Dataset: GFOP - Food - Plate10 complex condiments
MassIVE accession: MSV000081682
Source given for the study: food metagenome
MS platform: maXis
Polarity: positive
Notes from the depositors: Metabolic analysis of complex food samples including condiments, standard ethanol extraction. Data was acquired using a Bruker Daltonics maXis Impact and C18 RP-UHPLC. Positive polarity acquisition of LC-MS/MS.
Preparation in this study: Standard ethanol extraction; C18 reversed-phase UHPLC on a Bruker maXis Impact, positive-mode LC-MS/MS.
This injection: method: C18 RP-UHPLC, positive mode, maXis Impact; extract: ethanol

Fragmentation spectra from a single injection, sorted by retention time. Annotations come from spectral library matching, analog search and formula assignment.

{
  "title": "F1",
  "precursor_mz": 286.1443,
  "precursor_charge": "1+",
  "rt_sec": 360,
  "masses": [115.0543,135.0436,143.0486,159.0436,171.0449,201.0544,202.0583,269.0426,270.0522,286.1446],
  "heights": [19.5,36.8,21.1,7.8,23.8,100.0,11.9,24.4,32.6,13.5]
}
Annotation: Ion formula C17H20NO3+; adduct and structure open. Likely class: Benzodioxoles. Confidence 1.00.

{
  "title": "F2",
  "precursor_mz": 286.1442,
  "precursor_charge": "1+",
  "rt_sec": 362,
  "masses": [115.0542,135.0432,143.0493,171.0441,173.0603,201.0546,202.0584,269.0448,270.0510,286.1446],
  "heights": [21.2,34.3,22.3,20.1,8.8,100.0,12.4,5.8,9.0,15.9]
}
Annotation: C17H19NO3, seen as [M+H]+. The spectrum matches Piperine, O=C(C=CC=Cc1ccc2c(c1)OCO2)N1CCCCC1 (MSI level 2). Compound class: Alkaloids and derivatives.

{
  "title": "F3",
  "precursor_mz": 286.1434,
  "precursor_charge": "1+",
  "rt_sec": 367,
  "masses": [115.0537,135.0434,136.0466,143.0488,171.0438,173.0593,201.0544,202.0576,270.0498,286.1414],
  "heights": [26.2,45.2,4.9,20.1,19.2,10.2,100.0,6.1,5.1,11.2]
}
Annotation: Level 2: Piperine | C17H19NO3 | [M+H]+ | O=C(C=CC=Cc1ccc2c(c1)OCO2)N1CCCCC1. Compound class: Alkaloids and derivatives.

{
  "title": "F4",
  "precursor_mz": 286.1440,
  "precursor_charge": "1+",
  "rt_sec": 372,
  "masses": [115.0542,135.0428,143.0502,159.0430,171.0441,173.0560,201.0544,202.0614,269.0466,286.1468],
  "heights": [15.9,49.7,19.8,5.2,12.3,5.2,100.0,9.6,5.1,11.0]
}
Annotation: Putatively Piperine (C17H19NO3, [M+H]+): O=C(C=CC=Cc1ccc2c(c1)OCO2)N1CCCCC1. (Alkaloids and derivatives)

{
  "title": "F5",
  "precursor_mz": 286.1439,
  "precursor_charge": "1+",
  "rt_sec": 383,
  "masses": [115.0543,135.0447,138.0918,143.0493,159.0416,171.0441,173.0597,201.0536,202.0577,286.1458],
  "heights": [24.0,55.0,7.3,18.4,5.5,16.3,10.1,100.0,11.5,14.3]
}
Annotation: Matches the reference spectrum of Piperine. Formula C17H19NO3, ion [M+H]+, structure O=C(C=CC=Cc1ccc2c(c1)OCO2)N1CCCCC1. Class: Alkaloids and derivatives.

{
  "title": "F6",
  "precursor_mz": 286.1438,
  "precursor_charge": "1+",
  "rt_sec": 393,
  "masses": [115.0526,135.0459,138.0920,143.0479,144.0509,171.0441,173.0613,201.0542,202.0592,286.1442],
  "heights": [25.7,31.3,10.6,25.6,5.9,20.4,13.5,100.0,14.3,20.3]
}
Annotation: Neutral formula C17H19NO3 ([M+H]+); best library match Piperine, SMILES O=C(C=CC=Cc1ccc2c(c1)OCO2)N1CCCCC1. Compound class: Alkaloids and derivatives.

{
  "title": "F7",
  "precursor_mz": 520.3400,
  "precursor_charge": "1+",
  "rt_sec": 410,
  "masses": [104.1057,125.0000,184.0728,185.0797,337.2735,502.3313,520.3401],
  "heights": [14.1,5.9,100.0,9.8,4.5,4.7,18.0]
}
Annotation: [M+H]+ of LPC 18:2, C26H50NO7P (rule-based lipid annotation). The chain is known only by its carbons and double bonds.

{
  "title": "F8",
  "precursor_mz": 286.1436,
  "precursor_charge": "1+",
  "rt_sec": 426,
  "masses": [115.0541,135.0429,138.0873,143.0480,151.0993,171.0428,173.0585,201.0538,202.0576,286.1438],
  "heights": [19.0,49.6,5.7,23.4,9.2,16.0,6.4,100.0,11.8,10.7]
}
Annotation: Putatively Piperine (C17H19NO3, [M+H]+): O=C(C=CC=Cc1ccc2c(c1)OCO2)N1CCCCC1. Compound class: Alkaloids and derivatives.

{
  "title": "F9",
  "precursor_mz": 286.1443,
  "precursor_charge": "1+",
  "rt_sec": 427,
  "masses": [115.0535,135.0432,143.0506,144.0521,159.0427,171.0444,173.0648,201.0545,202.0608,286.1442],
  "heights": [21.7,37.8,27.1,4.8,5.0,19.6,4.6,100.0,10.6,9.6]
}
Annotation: [M+H]+ of Piperine (C17H19NO3); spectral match. O=C(C=CC=Cc1ccc2c(c1)OCO2)N1CCCCC1. Class: Alkaloids and derivatives.

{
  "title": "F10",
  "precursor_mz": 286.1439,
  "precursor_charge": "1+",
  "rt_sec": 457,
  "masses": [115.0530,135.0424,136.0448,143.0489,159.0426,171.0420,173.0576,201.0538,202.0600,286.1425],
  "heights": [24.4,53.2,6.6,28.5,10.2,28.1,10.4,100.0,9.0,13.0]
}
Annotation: Level 2: Piperine | C17H19NO3 | [M+H]+ | O=C(C=CC=Cc1ccc2c(c1)OCO2)N1CCCCC1. Belongs to Alkaloids and derivatives.

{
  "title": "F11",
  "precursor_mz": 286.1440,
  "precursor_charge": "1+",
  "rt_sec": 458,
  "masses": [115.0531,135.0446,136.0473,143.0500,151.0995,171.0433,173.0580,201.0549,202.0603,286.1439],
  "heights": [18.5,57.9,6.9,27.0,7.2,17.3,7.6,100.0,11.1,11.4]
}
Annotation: [M+H]+, C17H19NO3, C(=CC=CC(=O)N1CCCCC1)c1ccc2c(c1)OCO2, Piperine [level 2]. (Alkaloids and derivatives)

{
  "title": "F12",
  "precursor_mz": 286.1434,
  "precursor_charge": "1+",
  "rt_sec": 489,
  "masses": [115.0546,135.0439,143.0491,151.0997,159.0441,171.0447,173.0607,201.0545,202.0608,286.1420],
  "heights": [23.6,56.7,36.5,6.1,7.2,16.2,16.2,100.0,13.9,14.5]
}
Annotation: C17H19NO3, seen as [M+H]+. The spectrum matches Piperine, c1c(C=CC=CC(=O)N2CCCCC2)ccc2c1OCO2 (MSI level 2). Compound class: Alkaloids and derivatives.

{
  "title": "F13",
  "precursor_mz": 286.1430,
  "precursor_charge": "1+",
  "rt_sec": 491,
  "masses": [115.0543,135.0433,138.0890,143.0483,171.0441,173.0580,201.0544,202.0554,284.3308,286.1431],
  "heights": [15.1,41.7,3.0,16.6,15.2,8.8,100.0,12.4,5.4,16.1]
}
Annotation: [M+H]+, C17H19NO3, O=C(C=CC=Cc1ccc2c(c1)OCO2)N1CCCCC1, Piperine [level 2]. (Alkaloids and derivatives)

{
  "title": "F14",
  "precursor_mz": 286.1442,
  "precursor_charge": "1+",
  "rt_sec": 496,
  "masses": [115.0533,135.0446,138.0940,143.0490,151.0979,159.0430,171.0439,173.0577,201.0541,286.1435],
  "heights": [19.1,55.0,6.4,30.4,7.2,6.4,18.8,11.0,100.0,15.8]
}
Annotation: Putatively Piperine (C17H19NO3, [M+H]+): C(=CC=Cc1ccc2c(c1)OCO2)C(=O)N1CCCCC1. Belongs to Alkaloids and derivatives.

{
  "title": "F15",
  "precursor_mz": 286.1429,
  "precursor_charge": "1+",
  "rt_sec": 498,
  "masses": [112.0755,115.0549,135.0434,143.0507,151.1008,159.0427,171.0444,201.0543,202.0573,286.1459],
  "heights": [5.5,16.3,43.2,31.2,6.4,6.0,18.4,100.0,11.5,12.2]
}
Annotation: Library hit: Piperine; C17H19NO3; [M+H]+; C1CCCCN1C(=O)C=CC=Cc1ccc2c(c1)OCO2. Class: Alkaloids and derivatives.

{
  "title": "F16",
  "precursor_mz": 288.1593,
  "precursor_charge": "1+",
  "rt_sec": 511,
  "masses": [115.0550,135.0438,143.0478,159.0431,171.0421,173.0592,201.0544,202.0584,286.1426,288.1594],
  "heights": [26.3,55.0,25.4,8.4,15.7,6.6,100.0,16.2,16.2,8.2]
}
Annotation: Ion formula C17H22NO3+; adduct and structure open. Likely class: Benzodioxoles. Confidence 1.00.

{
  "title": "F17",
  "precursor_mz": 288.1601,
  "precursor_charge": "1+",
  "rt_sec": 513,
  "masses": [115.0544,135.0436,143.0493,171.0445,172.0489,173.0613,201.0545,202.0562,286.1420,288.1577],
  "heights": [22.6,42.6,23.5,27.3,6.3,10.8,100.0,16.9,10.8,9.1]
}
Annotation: Ion formula C17H22NO3+; adduct and structure open. Likely class: Benzodioxoles. Confidence 1.00.

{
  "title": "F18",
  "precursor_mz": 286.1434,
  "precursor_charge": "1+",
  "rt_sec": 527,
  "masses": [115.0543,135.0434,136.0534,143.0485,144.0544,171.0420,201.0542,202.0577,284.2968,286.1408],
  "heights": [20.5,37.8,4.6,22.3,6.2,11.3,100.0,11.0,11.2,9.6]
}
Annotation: Level 2: Piperine | C17H19NO3 | [M+H]+ | O=C(C=CC=Cc1ccc2c(c1)OCO2)N1CCCCC1. Compound class: Alkaloids and derivatives.

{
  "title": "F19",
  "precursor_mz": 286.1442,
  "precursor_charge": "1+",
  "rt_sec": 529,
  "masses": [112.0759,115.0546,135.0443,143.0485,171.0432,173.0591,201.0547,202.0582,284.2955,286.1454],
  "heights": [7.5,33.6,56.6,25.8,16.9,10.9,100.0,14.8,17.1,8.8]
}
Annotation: [M+H]+ of Piperine (C17H19NO3); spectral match. O=C(C=CC=Cc1ccc2c(c1)OCO2)N1CCCCC1. Belongs to Alkaloids and derivatives.

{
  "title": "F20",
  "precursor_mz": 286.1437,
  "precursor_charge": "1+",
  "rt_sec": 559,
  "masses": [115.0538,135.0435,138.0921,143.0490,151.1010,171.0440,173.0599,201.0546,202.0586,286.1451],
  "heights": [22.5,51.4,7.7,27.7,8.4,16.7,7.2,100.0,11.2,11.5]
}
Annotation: Neutral formula C17H19NO3 ([M+H]+); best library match Piperine, SMILES O=C(C=CC=Cc1ccc2c(c1)OCO2)N1CCCCC1. Compound class: Alkaloids and derivatives.

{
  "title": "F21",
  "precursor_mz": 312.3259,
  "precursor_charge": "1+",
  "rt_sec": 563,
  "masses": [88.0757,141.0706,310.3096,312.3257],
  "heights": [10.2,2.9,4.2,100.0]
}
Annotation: Ion formula C20H42NO+; adduct and structure open. Confidence 0.98.
Possible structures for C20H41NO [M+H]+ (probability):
4-hexadecylmorpholine, CCCCCCCCCCCCCCCCN1CCOCC1 (11%)
something else (89%)

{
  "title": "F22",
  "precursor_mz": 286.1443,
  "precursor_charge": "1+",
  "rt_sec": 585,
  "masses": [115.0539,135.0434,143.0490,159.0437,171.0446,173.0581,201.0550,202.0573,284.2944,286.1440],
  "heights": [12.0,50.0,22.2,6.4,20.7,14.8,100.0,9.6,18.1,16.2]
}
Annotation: Putatively Piperine (C17H19NO3, [M+H]+): O=C(C=CC=Cc1ccc2c(c1)OCO2)N1CCCCC1. Class: Alkaloids and derivatives.

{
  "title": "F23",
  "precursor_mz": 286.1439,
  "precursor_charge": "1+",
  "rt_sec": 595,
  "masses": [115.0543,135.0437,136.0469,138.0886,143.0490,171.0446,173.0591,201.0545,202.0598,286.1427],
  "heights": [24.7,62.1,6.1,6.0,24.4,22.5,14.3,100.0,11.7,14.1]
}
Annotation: Level 2: Piperine | C17H19NO3 | [M+H]+ | O=C(C=CC=Cc1ccc2c(c1)OCO2)N1CCCCC1. (Alkaloids and derivatives)

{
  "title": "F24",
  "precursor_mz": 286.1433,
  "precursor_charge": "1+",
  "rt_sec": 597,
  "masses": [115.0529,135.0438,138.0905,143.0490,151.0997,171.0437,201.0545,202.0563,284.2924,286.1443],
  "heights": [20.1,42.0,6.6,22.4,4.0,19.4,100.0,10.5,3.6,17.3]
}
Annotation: Piperine, C17H19NO3, [M+H]+, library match (level 2). SMILES O=C(C=CC=Cc1ccc2c(c1)OCO2)N1CCCCC1. Class: Alkaloids and derivatives.

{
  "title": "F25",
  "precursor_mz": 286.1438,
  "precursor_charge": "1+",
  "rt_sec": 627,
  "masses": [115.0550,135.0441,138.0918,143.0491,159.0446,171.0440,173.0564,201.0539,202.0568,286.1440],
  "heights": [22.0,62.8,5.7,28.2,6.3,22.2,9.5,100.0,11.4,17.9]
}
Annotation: Piperine, C17H19NO3, [M+H]+, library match (level 2). SMILES O=C(C=CC=Cc1ccc2c(c1)OCO2)N1CCCCC1. Compound class: Alkaloids and derivatives.

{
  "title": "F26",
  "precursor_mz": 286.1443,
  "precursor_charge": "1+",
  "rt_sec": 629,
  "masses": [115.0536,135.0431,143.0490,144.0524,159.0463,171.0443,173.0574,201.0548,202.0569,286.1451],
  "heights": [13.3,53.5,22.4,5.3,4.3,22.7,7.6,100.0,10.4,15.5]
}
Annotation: Putatively Piperine (C17H19NO3, [M+H]+): O=C(C=CC=Cc1ccc2c(c1)OCO2)N1CCCCC1. Class: Alkaloids and derivatives.

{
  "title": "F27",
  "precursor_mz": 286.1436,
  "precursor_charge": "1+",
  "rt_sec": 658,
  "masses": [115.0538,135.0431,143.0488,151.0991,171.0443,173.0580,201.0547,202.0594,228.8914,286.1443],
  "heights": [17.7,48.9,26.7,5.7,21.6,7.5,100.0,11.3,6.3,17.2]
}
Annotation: [M+H]+ of C17H19NO3. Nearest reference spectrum Piperine, O=C(C=CC=Cc1ccc2c(c1)OCO2)N1CCCCC1; the fit is partial, so an isomer is as likely. Compound class: Alkaloids and derivatives.

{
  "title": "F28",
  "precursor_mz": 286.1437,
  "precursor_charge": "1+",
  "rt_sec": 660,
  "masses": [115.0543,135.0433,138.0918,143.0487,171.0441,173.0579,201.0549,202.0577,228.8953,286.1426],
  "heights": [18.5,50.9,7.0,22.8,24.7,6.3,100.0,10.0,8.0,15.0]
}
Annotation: C17H19NO3, [M+H]+: Piperine or an isomer (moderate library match). O=C(C=CC=Cc1ccc2c(c1)OCO2)N1CCCCC1. (Alkaloids and derivatives)

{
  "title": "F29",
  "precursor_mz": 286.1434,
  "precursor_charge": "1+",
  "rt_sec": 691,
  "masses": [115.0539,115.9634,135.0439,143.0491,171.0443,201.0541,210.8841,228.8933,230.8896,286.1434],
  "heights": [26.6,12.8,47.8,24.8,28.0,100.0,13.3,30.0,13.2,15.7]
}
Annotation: Ion formula C17H20NO3+; adduct and structure open. Likely class: Benzodioxoles. Confidence 1.00.

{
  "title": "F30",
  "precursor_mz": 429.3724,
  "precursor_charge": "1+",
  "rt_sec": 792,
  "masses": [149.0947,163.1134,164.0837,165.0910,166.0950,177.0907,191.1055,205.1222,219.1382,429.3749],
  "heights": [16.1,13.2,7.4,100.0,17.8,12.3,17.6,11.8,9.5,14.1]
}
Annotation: Ion formula C29H49O2+; adduct and structure open. Likely class: Prenol lipids. Confidence 0.98.
Possible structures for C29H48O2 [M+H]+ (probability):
Cc1c(C)c2c(c(C)c1O)CCC(C)(C=CCC(C)CCCC(C)CCCC(C)C)O2 (26%)
something else (74%)

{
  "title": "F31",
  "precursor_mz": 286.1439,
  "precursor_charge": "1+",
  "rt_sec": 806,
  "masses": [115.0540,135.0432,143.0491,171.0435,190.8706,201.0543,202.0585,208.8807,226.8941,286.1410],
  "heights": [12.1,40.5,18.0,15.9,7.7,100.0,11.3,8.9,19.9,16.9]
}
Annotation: Level 3: C17H19NO3 | [M+H]+ | Piperine or isomer | O=C(C=CC=Cc1ccc2c(c1)OCO2)N1CCCCC1. Belongs to Alkaloids and derivatives.

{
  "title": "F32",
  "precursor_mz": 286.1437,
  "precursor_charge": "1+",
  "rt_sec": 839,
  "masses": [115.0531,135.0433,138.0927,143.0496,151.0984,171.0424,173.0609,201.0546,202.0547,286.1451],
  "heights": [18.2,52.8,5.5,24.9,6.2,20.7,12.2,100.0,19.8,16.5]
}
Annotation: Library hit: Piperine; C17H19NO3; [M+H]+; O=C(C=CC=Cc1ccc2c(c1)OCO2)N1CCCCC1. Belongs to Alkaloids and derivatives.
